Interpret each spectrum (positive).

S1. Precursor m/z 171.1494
strong (>30%): 89.0711 [C3H9N2O+ (loss of C6H10)] 93.0700 [C7H9+ (loss of C2H10N2O)] 95.0856 [C7H11+ (loss of C2H8N2O)] 97.0649 [C6H9O+ (loss of C3H10N2)] 107.0857 [C8H11+ (loss of CH8N2O)] 135.1169 171.1496 [precursor]
medium (5-30%): 83.0858 [C6H11+ (loss of C3H8N2O)] 109.1013 [C8H13+ (loss of CH6N2O)] 153.1276
ID: Ion C9H19N2O+, likely [M+H]+ of C9H18N2O; structure open. It comes off at 336 s.

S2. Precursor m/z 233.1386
strong (>30%): 111.0441 [C6H7O2+] 115.0754 [C6H11O2+] 129.0547 [C6H9O3+] 143.0704 [C7H11O3+ (loss of C4H10O2)] 161.0810 [C7H13O4+ (loss of C4H8O)]
medium (5-30%): 83.0493 [C5H7O+] 97.0649 [C6H9O+] 101.0598 [C5H9O2+] 123.0805 [C8H11O+] 151.0755 [C9H11O2+ (loss of C2H10O3)]
ID: Ion C11H21O5+, likely [M+H]+ of C11H20O5; structure open. It comes off at 338 s.
Candidates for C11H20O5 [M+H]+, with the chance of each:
6-O-(4-hydroxybutyl) 1-O-methyl hexanedioate, COC(=O)CCCCC(=O)OCCCCO (0.15)
7-(4-hydroxybutoxy)-7-oxoheptanoic acid, O=C(O)CCCCCC(=O)OCCCCO (0.09)
7-(3-hydroxybutoxy)-7-oxoheptanoic acid, CC(O)CCOC(=O)CCCCCC(=O)O (0.04)
something else (0.72)

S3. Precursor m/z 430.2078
strong (>30%): 289.1075 303.1228 [C17H19O5+] 317.1386 [C18H21O5+] 331.1540 [C19H23O5+ (loss of CH9NO4)] 335.1125 [C17H19O7+ (loss of C3H13NO2)] 335.1494 [C18H23O6+ (loss of C2H9NO3)] 349.1651 [C19H25O6+ (loss of CH7NO3)] 377.1619 395.1320 395.1707 [C20H27O8+ (loss of H2O + NH3)]
ID: Ion C20H32NO9+, likely [M+NH4]+ of C20H28O9; structure open. It comes off at 338 s.

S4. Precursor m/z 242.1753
strong (>30%): 91.0543 [C7H7+] 93.0700 [C7H9+] 95.0493 [C6H7O+] 105.0700 [C8H9+] 133.1013 [C10H13+] 135.0806 147.1170 [C11H15+ (loss of C2H9NO3)] 157.1014 [C12H13+ (loss of CH11NO3)] 175.1120 [C12H15O+ (loss of CH9NO2)] 225.1126
ID: Ion C13H24NO3+, likely [M+NH4]+ of C13H20O3; structure open. It comes off at 340 s.

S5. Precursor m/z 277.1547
strong (>30%): 124.0758 [C7H10NO+] 214.1229 [C14H16NO+ (loss of CH5NO2)] 277.1552 [precursor]
medium (5-30%): 136.0758 [C8H10NO+] 232.1335 [C14H18NO2+ (loss of CH3NO)] 259.1450 [C15H19N2O2+ (loss of H2O)] 260.1283 [C15H18NO3+ (loss of NH3)]
weak (<5%): 96.0809 [C6H10N+] 157.1016 [C12H13+] 161.0962 [C11H13O+]
ID: Composition C15H21N2O3+; not identified further. It comes off at 341 s.

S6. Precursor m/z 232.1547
strong (>30%): 95.0856 [C7H11+] 97.1013 [C7H13+] 140.1071 [C8H14NO+ (loss of C3H8O3)] 232.1541 [precursor]
medium (5-30%): 103.0390 [C4H7O3+] 122.0965 [C8H12N+] 123.0805 [C8H11O+] 197.1173 [C11H17O3+ (loss of H2O + NH3)] 214.1439 [C11H20NO3+ (loss of H2O)] 215.1281 [C11H19O4+ (loss of NH3)]
ID: Composition C11H22NO4+; not identified further. It comes off at 345 s.

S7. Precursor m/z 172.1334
strong (>30%): 109.1010 [C8H13+ (loss of CH5NO2)]
medium (5-30%): 81.0699 [C6H9+ (loss of C3H9NO2)] 95.0853 [C7H11+ (loss of C2H7NO2)] 119.0853 [C9H11+ (loss of 2 H2O + NH3)] 137.0958 [C9H13O+ (loss of H2O + NH3)] 155.1063 [C9H15O2+ (loss of NH3)]
weak (<5%): 83.0855 [C6H11+ (loss of C3H7NO2)] 91.0540 111.0800 [C7H11O+ (loss of C2H7NO)]
ID: Composition C9H18NO2+; not identified further. It comes off at 345 s.

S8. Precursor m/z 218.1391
strong (>30%): 123.0806 [C8H11O+ (loss of C2H9NO3)] 151.0756 [C9H11O2+ (loss of CH9NO2)]
medium (5-30%): 95.0856 [C7H11+] 105.0700 [C8H9+] 169.0862 [C9H13O3+ (loss of CH7NO)] 183.1018 [C10H15O3+ (loss of H2O + NH3)] 186.1490 187.0968 [C9H15O4+ (loss of CH5N)] 200.1549 201.1123 [C10H17O4+ (loss of NH3)]
ID: Composition C10H20NO4+; not identified further. It comes off at 346 s.

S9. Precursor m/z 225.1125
strong (>30%): 147.0803 [C10H11O+ (loss of C2H6O3)] 165.0909 [C10H13O2+ (loss of C2H4O2)]
medium (5-30%): 119.0855 [C9H11+] 137.0597 [C8H9O2+ (loss of C4H8O2)] 193.0858 [C11H13O3+ (loss of CH4O)]
weak (<5%): 91.0541 109.1011 211.0964 [C11H15O4+ (loss of CH2)]
ID: Ion C12H17O4+, likely [M+H]+ of C12H16O4; structure open. It comes off at 346 s.

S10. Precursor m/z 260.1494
strong (>30%): 147.0803 [C10H11O+] 165.0909 [C10H13O2+ (loss of C2H9NO3)] 211.0963 [C11H15O4+ (loss of CH7NO)]
medium (5-30%): 193.0857 [C11H13O3+ (loss of CH9NO2)] 225.1120 [C12H17O4+ (loss of H2O + NH3)]
weak (<5%): 119.0854 175.0752
ID: Ion C12H22NO5+, likely [M+NH4]+ of C12H18O5; structure open. It comes off at 347 s.

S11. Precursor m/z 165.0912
strong (>30%): 119.0856 [C9H11+ (loss of CH2O2)] 147.0804 [C10H11O+ (loss of H2O)] 165.0911 [precursor]
medium (5-30%): 91.0542 [C7H7+ (loss of C3H6O2)]
weak (<5%): 117.0699
ID: Composition C10H13O2+; not identified further. It comes off at 347 s.

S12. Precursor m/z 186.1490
strong (>30%): 95.0856 [C7H11+ (loss of C3H9NO2)] 109.1013 [C8H13+ (loss of C2H7NO2)] 119.0856 [C9H11+ (loss of CH9NO2)] 137.0962 [C9H13O+ (loss of CH7NO)] 154.1228 [C9H16NO+ (loss of CH4O)] 186.1490 [precursor]
medium (5-30%): 91.0543 [C7H7+ (loss of C3H13NO2)] 93.0700 [C7H9+ (loss of C3H11NO2)] 134.0965 [C9H12N+ (loss of CH8O2)] 136.1122 [C9H14N+ (loss of CH6O2)]
ID: Composition C10H20NO2+; not identified further. It comes off at 347 s.

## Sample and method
Source given for the study: environmental samples
Mass spectrometer: Q Exactive
Setting: coral reef, Moorea
Material: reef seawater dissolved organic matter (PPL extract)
Extract: solid-phase extraction (PPL)
Data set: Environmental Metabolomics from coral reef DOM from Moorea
